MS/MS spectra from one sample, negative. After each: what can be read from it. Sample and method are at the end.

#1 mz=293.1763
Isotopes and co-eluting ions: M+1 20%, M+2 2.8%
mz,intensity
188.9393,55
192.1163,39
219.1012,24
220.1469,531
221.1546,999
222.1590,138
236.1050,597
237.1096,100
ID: Ion formula C17H25O4-; adduct and structure open. Estimated probability 1.00. RT 5.5 min.
Peak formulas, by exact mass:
  m/z 220.1469 C14H20O2-•
  m/z 221.1546 C14H21O2- (loss of C3H4O2)
  m/z 236.1050 C13H16O4-•

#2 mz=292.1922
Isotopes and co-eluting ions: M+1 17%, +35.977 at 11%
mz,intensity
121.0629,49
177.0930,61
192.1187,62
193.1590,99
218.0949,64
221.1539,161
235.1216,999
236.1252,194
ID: Likely formula C17H27NO3 ([M-H]-, ion C17H26NO3-). Estimated probability 0.96. RT 6.3 min.
Peak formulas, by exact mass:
  m/z 177.0930 C11H13O2- (loss of C6H13NO)
  m/z 193.1590 C13H21O- (loss of C4H5NO2)
  m/z 221.1539 C14H21O2- (loss of C3H5NO)
  m/z 235.1216 C13H17NO3-•

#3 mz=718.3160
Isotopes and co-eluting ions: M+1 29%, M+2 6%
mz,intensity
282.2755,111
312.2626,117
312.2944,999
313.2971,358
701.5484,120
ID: Level 4: C37H43F2N7O6 | [M-H]-. RT 10.5 min.

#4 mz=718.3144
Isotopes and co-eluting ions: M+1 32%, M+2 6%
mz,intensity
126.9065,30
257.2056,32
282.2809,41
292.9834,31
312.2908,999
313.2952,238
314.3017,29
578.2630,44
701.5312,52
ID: Best formula C38H44F3N7O2S as [M-H]-; not identified further. RT 10.6 min.
Peak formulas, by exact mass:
  m/z 282.2809 C18H36NO-

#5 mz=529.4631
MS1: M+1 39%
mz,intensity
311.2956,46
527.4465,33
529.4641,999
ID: Likely formula C35H62O3 ([M-H]-, ion C35H61O3-). Estimated probability 1.00. RT 10.9 min.
Chance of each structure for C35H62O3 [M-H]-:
  2-[(3,5-ditert-butyl-4-hydroxyphenyl)methyl]icosanoic acid, CCCCCCCCCCCCCCCCCCC(Cc1cc(C(C)(C)C)c(O)c(C(C)(C)C)c1)C(=O)O: 39%
  4-(3,5-ditert-butyl-4-hydroxyphenyl)-2-methylicosanoic acid, CCCCCCCCCCCCCCCCC(CC(C)C(=O)O)c1cc(C(C)(C)C)c(O)c(C(C)(C)C)c1: 5%
  2-[(3,5-dibutyl-4-hydroxyphenyl)methyl]icosanoic acid, CCCCCCCCCCCCCCCCCCC(Cc1cc(CCCC)c(O)c(CCCC)c1)C(=O)O: 4%
  CCCCCCCCCCCC(CCCCCC)C(Cc1cc(C(C)(C)C)c(O)c(C(C)(C)C)c1)C(=O)O: 4%
  CCCCCCCCCCCCCCCC(CC)C(Cc1cc(C(C)(C)C)c(O)c(C(C)(C)C)c1)C(=O)O: 4%
  other: 44%
Peak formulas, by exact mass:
  m/z 311.2956 C20H39O2-
  m/z 529.4641 C35H61O3- precursor

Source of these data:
Instrument: Bruker timsTOF
Sample metadata: run type: blank
Title: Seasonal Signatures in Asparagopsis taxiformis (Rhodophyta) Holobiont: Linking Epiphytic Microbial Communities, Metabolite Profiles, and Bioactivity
